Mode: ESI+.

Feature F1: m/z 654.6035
95.0884  3%; 119.0849  2%; 135.1146  3%; 245.2264  5%; 262.2513  17% C18H32N+; 263.2413  11%; 280.2617  31% C18H34NO+; 281.2633  6%; 298.2680  15%; 316.2866  5%; 356.3561  9%; 398.3622  6%; 423.3878  4%; 618.5771  14% C40H76NO3+ (2 H2O lost); 619.5849  3%; 636.5911  75% C40H78NO4+ (H2O lost); 637.5978  23%; 654.5994  100% C40H80NO5+ precursor
Call: C40H80NO5+; most likely C40H79NO5 as [M+H]+. No structure assigned. Class: Sphingolipids. Retention 19.5 min.

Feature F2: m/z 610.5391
95.0853  6% C7H11+; 109.1018  4%; 137.1317  3%; 239.2344  3%; 245.2255  4%; 263.2353  9% C18H31O+; 313.2720  100% C19H37O3+; 314.2755  10%; 337.2719  93% C21H37O3+; 338.2749  13%; 409.3785  7%; 575.5006  33% C37H67O4+ (H2O + NH3 lost); 576.5048  8%
Call: Fragments are those of a diacylglycerol. Mass fits DG 16:0_18:2, C37H68O5, as [M+NH4]+. Retention 19.8 min.

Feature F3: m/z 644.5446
97.0632  4%; 211.2042  7% C14H27O+; 285.2411  36% C17H33O3+; 286.2464  5%; 327.2510  7% C19H35O4+; 381.2994  23%; 398.2880  3%; 399.3091  7% C23H43O5+; 495.4382  100% C31H59O4+; 496.4379  17%
Call: The ion is C37H74NO7+. Retention 19.4 min.

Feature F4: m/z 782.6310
107.0811  13%; 109.1004  26% C8H13+; 123.1145  11%; 135.1159  21% C10H15+; 137.1318  13% C10H17+; 149.1313  33% C11H17+; 163.1479  27% C12H19+; 177.1613  28%; 191.1801  14%; 203.1778  46% C15H23+; 205.1939  18% C15H25+; 217.1968  16%; 219.2072  27%; 231.2075  14%; 273.1862  11%; 299.2701  16% C22H35+; 423.3943  100% C31H51+; 424.4007  20%
Call: C49H84NO6+; most likely C49H80O6 as [M+NH4]+. No structure assigned. Retention 19.8 min.

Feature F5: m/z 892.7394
81.0716  9%; 95.0843  10% C7H11+; 121.1006  15%; 123.1156  10% C9H15+; 133.1041  7%; 135.1143  10%; 161.1311  7%; 163.1463  7% C12H19+; 243.2090  8% C18H27+; 261.2210  31%; 263.2331  7%; 335.2610  8%; 595.4675  56% C39H63O4+; 596.4656  11% C38H62NO4+; 597.4847  100% C39H65O4+; 598.4839  22%; 875.7129  13%; 892.7365  33% C57H98NO6+ precursor
Call: triacylglycerol; TG 54:8; C57H94O6; [M+NH4]+. Retention 19.1 min.

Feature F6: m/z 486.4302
95.0850  6% C7H11+; 109.1003  9% C8H13+; 121.1000  4%; 123.1166  4% C9H15+; 137.1311  13% C10H17+; 163.1479  3%; 177.1636  4%; 179.1787  4% C13H23+; 191.1776  12% C14H23+; 193.1947  3%; 205.1941  5% C15H25+; 217.1934  3%; 219.2088  9% C16H27+; 259.2413  3%; 271.2399  3%; 409.3819  100% C30H49+ (C2H7NO2 lost); 410.3847  20%; 469.4026  6% C32H53O2+ (NH3 lost)
Call: C32H56NO2+; most likely C32H52O2 as [M+NH4]+. No structure assigned. Retention 19.2 min.
Candidates for C32H52O2 [M+NH4]+, with the chance of each: lupeol acetate, C=C(C)C1CCC2(C)CCC3(C)C(CCC4C5(C)CCC(OC(C)=O)C(C)(C)C5CCC43C)C12 0.19; taraxasterol acetate, C=C1CCC2(C)CCC3(C)C(CCC4C5(C)CCC(OC(C)=O)C(C)(C)C5CCC43C)C2C1C 0.12; Germanicol acetate, CC(=O)OC1CCC2(C)C(CCC3(C)C2CCC2C4=CC(C)(C)CCC4(C)CCC23C)C1(C)C 0.09; other 0.60

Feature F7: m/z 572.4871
71.0864  4%; 95.0838  3%; 99.0798  11% C6H11O+; 155.1439  8%; 183.1733  6% C12H23O+; 211.2058  5%; 327.2518  100% C19H35O4+; 328.2583  8%; 355.2835  94% C21H39O4+; 356.2842  10%; 383.3142  86% C23H43O4+; 383.3650  5%; 384.3179  14%; 411.3509  5%; 439.3767  64% C27H51O4+; 440.3775  12%
Call: Lipid: TG 30:0 (C33H62O6, [M+NH4]+). Retention 19.2 min.

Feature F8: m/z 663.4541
205.0842  3%; 409.3789  5%; 439.2077  2%; 495.2617  20%; 496.2662  5%; 551.3272  52% C34H48O4P+; 551.3936  2%; 552.3264  12%; 607.3865  81% C38H56O4P+ (C4H8 lost); 608.3962  19% C38H57O4P+•; 663.4481  100% C42H64O4P+ precursor
Call: Tentative: Tris(2,4-di-tert-butylphenyl)phosphate (C42H63O4P, [M+H]+), CC(C)(C)c1ccc(OP(=O)(Oc2ccc(C(C)(C)C)cc2C(C)(C)C)Oc2ccc(C(C)(C)C)cc2C(C)(C)C)c(C(C)(C)C)c1, or a close isomer. Belongs to Organic phosphoric acids and derivatives. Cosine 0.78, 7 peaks. Retention 19.5 min.

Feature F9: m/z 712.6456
83.0852  7% C6H11+; 85.1024  5%; 95.0853  7% C7H11+; 109.1000  6% C8H13+; 183.1722  6% C12H23O+; 211.2091  9%; 221.1541  8%; 409.3805  8%; 411.3405  21%; 439.3753  100% C27H51O4+; 440.3870  14%; 467.4063  79% C29H55O4+; 468.4098  5%; 495.4388  66% C31H59O4+; 496.4492  6%; 523.4647  17%; 551.5070  10%; 712.6413  17% C43H86NO6+ precursor
Call: triacylglycerol; TG 40:0; C43H82O6; [M+NH4]+. Retention 19.3 min.

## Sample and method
Species: Euphorbia acanthothamnos
Mass spectrometer: maXis
Preparation in this study: Frozen whole plants ground, extracted with ethyl acetate then acetonitrile under sonication, redissolved at 10 mg/ml in methanol/acetonitrile 3:7 with ammonium formate; qTOF maXis II, ESI positive, reverse phase C18.
Setting: botanical garden greenhouse
Method: LC-MS/MS reverse phase C18, ESI positive, qTOF maXis II
Material: whole plant, pooled specimens
Extract: ethyl acetate then acetonitrile
Data set: Metabolomic profiles of 43 Euphorbia species
Accession: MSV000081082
